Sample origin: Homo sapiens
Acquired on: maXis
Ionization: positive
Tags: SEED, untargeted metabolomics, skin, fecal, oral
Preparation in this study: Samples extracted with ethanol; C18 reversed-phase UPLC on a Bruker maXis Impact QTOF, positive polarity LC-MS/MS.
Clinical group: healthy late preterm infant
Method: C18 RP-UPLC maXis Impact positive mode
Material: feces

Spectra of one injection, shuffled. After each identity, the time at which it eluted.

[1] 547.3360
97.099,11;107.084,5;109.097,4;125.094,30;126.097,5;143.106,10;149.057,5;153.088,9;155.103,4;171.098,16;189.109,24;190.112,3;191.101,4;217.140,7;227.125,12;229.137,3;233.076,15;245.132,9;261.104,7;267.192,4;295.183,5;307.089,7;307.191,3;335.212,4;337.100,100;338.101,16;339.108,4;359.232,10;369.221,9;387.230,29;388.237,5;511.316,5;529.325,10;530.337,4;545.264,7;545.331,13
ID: Level 4: C30H39FN8O | [M+H]+. Elutes at 5.62 min.
Peak assignments: 529.325: C30H38FN8+ loss of H2O; 388.237: C25H30N3O+ loss of C5H10FN5; 337.100: C15H10FN8O+; 233.076: C17H10F+; 227.125: C16H16F+; 217.140: C15H18F+; 189.109: C13H14F+; 107.084: C8H11+

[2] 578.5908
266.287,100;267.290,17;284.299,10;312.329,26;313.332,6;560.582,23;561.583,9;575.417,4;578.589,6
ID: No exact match. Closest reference: Cer 40:1;O2 ([M+H]+ 622.6133), shifted by -44.0262 (-C2H4O). Likely C38H75NO2, observed as [M+H]+. Treat the relationship as a lead only. Elutes at 10.64 min.
Peak assignments: 578.589: C38H76NO2+ precursor; 560.582: C38H74NO+ loss of H2O; 312.329: C20H42NO+; 266.287: C18H36N+

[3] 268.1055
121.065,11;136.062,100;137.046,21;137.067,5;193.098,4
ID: C10H13N5O4, seen as [M+H]+; assigned to Adenosine, Nc1ncnc2c1ncn2C1OC(CO)C(O)C1O. Class: Purine nucleosides. Elutes at 0.38 min.
Possible structures for C10H13N5O4 [M+H]+ (probability): Adenosine, Nc1ncnc2c1ncn2C1OC(CO)C(O)C1O 0.91; none of these 0.09
Peak assignments: 137.046: C5H5N4O+ loss of C5H9NO3; 136.062: C5H6N5+ protonated adenine

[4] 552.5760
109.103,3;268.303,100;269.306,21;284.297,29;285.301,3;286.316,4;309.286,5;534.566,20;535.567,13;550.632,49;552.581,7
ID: Ion C36H74NO2+, likely [M+H]+ of C36H73NO2; structure open. Elutes at 10.61 min.
Possible structures for C36H73NO2 [M+H]+ (probability): N-[(2S,3R)-3-hydroxyoctadecan-2-yl]octadecanamide, CCCCCCCCCCCCCCCCCC(=O)NC(C)C(O)CCCCCCCCCCCCCCC 0.25; N-(12-hydroxyoctadecyl)octadecanamide, CCCCCCCCCCCCCCCCCC(=O)NCCCCCCCCCCCC(O)CCCCCC 0.06; none of these 0.69
Peak assignments: 534.566: C36H72NO+ loss of H2O; 284.297: C18H38NO+; 268.303: C18H38N+

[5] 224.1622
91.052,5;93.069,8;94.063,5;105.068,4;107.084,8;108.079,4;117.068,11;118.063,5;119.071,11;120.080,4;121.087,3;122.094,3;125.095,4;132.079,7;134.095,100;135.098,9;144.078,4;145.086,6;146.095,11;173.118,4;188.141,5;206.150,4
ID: Ion C13H22NO2+, likely [M+H]+ of C13H21NO2; structure open. Elutes at 4.53 min.
Peak assignments: 188.141: C13H18N+ loss of 2 H2O; 146.095: C10H12N+ loss of C3H10O2; 134.095: C9H12N+ loss of C4H10O2; 107.084: C8H11+ loss of C5H11NO2; 105.068: C8H9+ loss of C5H13NO2; 93.069: C7H9+ loss of C6H13NO2

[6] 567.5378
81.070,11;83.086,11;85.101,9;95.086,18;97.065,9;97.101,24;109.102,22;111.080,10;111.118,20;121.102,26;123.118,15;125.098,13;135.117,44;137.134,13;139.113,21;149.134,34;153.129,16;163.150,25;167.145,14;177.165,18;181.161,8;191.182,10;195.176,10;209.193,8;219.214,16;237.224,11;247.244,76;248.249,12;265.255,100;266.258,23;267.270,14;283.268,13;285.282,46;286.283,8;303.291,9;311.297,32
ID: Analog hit: DG 34:1 | [M+H]+ | delta -27.9949 | -CO. That gives C36H70O4 ([M+H]+). The link is tentative. Elutes at 10.84 min.
Peak assignments: 311.297: C20H39O2+; 285.282: C18H37O2+; 265.255: C18H33O+; 247.244: C18H31+; 195.176: C13H23O+; 181.161: C12H21O+; 177.165: C13H21+; 167.145: C11H19O+; 153.129: C10H17O+; 149.134: C11H17+; 139.113: C9H15O+; 137.134: C10H17+; 135.117: C10H15+; 125.098: C8H13O+; 123.118: C9H15+; 121.102: C9H13+; 111.118: C8H15+; 111.080: C7H11O+; 109.102: C8H13+; 97.101: C7H13+; 97.065: C6H9O+; 95.086: C7H11+; 83.086: C6H11+
